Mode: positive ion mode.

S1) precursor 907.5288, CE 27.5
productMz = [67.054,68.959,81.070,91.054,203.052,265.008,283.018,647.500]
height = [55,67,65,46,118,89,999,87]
ion = ["C5H7+","","C6H9+","C7H7+","C6H12NaO6+","C6H11NaO8P+","C6H13NaO9P+",""]
-> Ion C47H81NaO13P+, likely [M+Na]+ of C47H81O13P; structure open.

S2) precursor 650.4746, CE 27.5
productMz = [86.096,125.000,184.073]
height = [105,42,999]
ion = ["C5H12N+","C2H6O4P+",""]
-> Lipid: PC 26:0 (C34H68NO8P, [M+H]+).

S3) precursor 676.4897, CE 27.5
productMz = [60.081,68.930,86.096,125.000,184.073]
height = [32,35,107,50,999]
ion = ["","","C5H12N+","C2H6O4P+",""]
-> PC 28:1, C36H70NO8P, [M+H]+; phosphatidylcholine by its class-specific fragments.

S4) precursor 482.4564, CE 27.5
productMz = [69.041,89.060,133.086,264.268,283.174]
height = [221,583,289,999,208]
ion = ["","","","C18H34N+",""]
-> Ion C30H60NO3+, likely [M+H]+ of C30H59NO3; structure open. Class: Sphingolipids.

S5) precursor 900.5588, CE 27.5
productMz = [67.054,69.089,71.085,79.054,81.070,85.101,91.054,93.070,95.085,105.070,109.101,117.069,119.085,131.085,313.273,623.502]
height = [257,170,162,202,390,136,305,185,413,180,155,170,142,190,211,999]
ion = ["C5H7+","","C5H11+","C6H7+","C6H9+","C6H13+","C7H7+","C7H9+","C7H11+","C8H9+","C8H13+","C9H9+","C9H11+","C10H11+","C19H37O3+","C41H67O4+"]
-> [M+NH4]+ of PI 38:6, C47H79O13P (rule-based lipid annotation).

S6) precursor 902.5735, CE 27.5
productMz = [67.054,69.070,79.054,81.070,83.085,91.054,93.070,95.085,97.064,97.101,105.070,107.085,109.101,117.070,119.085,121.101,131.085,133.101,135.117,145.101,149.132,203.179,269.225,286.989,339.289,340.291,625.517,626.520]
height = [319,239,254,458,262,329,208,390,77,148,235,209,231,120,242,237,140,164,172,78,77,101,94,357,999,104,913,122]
ion = ["C5H7+","C5H9+","C6H7+","C6H9+","C6H11+","C7H7+","C7H9+","C7H11+","C6H9O+","C7H13+","C8H9+","C8H11+","C8H13+","C9H9+","C9H11+","C9H13+","C10H11+","C10H13+","C10H15+","C11H13+","C11H17+","C15H23+","","","C21H39O3+","","",""]
-> PI 38:5, C47H81O13P, [M+NH4]+; phosphatidylinositol by its class-specific fragments.

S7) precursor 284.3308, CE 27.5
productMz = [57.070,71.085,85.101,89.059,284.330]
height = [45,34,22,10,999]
ion = ["C4H9+","C5H11+","C6H13+","","C19H42N+ precursor"]
-> Composition C19H42N+; not identified further. Class: Organonitrogen compounds.

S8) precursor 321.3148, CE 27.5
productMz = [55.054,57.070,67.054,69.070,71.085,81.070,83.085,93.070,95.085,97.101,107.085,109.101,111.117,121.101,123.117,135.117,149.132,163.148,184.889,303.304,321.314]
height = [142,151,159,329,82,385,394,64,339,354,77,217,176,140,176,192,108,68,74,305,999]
ion = ["C4H7+","C4H9+","C5H7+","C5H9+","C5H11+","C6H9+","C6H11+","C7H9+","C7H11+","C7H13+","C8H11+","C8H13+","C8H15+","C9H13+","C9H15+","C10H15+","C11H17+","C12H19+","","C22H39+","C22H41O+ precursor"]
-> Composition C22H41O+; not identified further. Possibly formed in the source.

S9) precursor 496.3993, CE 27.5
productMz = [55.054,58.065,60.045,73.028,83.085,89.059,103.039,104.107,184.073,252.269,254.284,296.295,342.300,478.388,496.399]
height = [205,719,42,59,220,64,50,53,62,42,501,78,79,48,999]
ion = ["C4H7+","C3H8N+","C2H6NO+","C3H5O2+","C6H11+","","C4H7O3+","C5H14NO+","","C17H34N+","C17H36N+","C19H38NO+","C20H40NO3+","C29H52NO4+","C29H54NO5+ precursor"]
-> Best ion formula, uncertain: C29H54NO5+.

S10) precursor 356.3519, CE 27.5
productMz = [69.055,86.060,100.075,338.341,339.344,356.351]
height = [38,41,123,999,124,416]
ion = ["","C4H8NO+","C5H10NO+","C22H44NO+","","C22H46NO2+ precursor"]
-> Ion C22H46NO2+, likely [M+H]+ of C22H45NO2; structure open.

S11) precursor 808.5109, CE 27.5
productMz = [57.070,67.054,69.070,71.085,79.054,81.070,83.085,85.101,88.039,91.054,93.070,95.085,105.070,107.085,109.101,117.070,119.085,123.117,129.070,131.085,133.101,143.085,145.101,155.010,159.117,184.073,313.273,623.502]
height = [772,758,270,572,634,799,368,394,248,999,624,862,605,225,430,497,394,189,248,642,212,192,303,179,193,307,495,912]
ion = ["C4H9+","C5H7+","C5H9+","C5H11+","C6H7+","C6H9+","C6H11+","C6H13+","C3H6NO2+","C7H7+","C7H9+","C7H11+","C8H9+","C8H11+","C8H13+","C9H9+","C9H11+","C9H15+","C10H9+","C10H11+","C10H13+","C11H11+","C11H13+","C3H8O5P+","C12H15+","","C19H37O3+","C41H67O4+"]
-> Lipid: PS 38:6 (C44H74NO10P, [M+H]+).

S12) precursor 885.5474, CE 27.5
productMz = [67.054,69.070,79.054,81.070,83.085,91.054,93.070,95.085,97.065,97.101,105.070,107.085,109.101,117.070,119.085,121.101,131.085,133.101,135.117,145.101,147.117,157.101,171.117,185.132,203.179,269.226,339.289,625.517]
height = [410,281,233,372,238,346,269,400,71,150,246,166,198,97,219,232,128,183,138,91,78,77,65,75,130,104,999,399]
ion = ["C5H7+","C5H9+","C6H7+","C6H9+","C6H11+","C7H7+","C7H9+","C7H11+","C6H9O+","C7H13+","C8H9+","C8H11+","C8H13+","C9H9+","C9H11+","C9H13+","C10H11+","C10H13+","C10H15+","C11H13+","C11H15+","C12H13+","C13H15+","C14H17+","C15H23+","C20H29+","C21H39O3+",""]
-> Ion C47H82O13P+, likely [M+H]+ of C47H81O13P; structure open. Class: Glycerophospholipids.

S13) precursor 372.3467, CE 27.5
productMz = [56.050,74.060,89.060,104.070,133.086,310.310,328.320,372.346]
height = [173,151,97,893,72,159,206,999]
ion = ["C3H6N+","C3H8NO+","","C4H10NO2+","","C20H40NO+","C20H42NO2+","C22H46NO3+ precursor"]
-> Composition C22H46NO3+; not identified further.

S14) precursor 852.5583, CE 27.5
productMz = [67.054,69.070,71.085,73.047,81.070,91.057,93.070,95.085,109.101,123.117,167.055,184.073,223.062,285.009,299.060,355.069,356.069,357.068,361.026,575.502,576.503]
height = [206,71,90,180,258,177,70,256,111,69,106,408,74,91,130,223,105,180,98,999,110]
ion = ["C5H7+","C5H9+","C5H11+","","C6H9+","","C7H9+","C7H11+","C8H13+","C9H15+","C5H11O6+","","","","","","","","","C37H67O4+",""]
-> PI 34:2, C43H79O13P, [M+NH4]+; phosphatidylinositol by its class-specific fragments.

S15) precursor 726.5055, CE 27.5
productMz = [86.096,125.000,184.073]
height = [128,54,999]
ion = ["C5H12N+","C2H6O4P+",""]
-> phosphatidylcholine; PC 32:4; C40H72NO8P; [M+H]+.

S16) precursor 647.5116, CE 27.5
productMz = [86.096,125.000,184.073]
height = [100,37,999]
ion = ["C5H12N+","",""]
-> SM 30:1;O2, C35H71N2O6P, [M+H]+; sphingomyelin by its class-specific fragments.

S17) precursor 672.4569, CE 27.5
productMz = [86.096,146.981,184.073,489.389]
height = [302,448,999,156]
ion = ["C5H12N+","C2H5NaO4P+","","C29H54NaO4+"]
-> Composition C34H68NNaO8P+; not identified further. This ion alone may not settle the call.

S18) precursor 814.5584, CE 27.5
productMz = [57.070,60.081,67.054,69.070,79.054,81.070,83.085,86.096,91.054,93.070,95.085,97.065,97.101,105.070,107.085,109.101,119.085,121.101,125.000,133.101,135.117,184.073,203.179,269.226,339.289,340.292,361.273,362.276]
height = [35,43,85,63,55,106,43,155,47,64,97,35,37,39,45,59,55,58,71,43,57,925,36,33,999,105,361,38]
ion = ["","C3H10N+","C5H7+","C5H9+","C6H7+","C6H9+","C6H11+","C5H12N+","C7H7+","C7H9+","C7H11+","","","","C8H11+","C8H13+","C9H11+","C9H13+","C2H6O4P+","C10H13+","C10H15+","","","","C21H39O3+","","C23H37O3+",""]
-> [M+H]+ of PS 38:3, C44H80NO10P.

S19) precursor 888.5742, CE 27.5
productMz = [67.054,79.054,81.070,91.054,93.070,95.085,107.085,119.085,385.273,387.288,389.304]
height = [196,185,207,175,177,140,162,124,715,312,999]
ion = ["C5H7+","C6H7+","C6H9+","C7H7+","C7H9+","C7H11+","C8H11+","C9H11+","C25H37O3+","C25H39O3+","C25H41O3+"]
-> Composition C50H83NO10P+; not identified further. Class: Glycerophospholipids.

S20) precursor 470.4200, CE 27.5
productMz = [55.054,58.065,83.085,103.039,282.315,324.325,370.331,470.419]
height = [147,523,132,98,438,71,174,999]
ion = ["C4H7+","C3H8N+","C6H11+","C4H7O3+","C19H40N+","C21H42NO+","C22H44NO3+","C28H56NO4+ precursor"]
-> Best ion formula, uncertain: C28H56NO4+.

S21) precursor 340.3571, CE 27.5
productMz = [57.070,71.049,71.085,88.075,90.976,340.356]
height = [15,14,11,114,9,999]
ion = ["C4H9+","C4H7O+","C5H11+","C4H10NO+","","C22H46NO+ precursor"]
-> Ion C22H46NO+, likely [M+H]+ of C22H45NO; structure open.
Possible structures for C22H45NO [M+H]+ (probability): N-octadecylbutanamide, CCCCCCCCCCCCCCCCCCNC(=O)CCC 47% | 2-methyl-N-octadecylpropanamide, CCCCCCCCCCCCCCCCCCNC(=O)C(C)C 4% | none of these 49%

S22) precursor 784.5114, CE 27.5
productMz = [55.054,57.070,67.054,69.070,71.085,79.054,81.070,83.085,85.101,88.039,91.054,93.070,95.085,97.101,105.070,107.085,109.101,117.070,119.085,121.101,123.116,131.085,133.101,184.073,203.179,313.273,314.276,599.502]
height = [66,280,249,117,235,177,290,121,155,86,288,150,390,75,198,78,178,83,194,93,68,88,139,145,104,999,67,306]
ion = ["C4H7+","C4H9+","C5H7+","C5H9+","C5H11+","C6H7+","C6H9+","C6H11+","C6H13+","C3H6NO2+","C7H7+","C7H9+","C7H11+","C7H13+","C8H9+","C8H11+","C8H13+","C9H9+","C9H11+","C9H13+","C9H15+","C10H11+","C10H13+","","C15H23+","C19H37O3+","","C39H67O4+"]
-> Level 3: PS 36:4 | C42H74NO10P | [M+H]+.
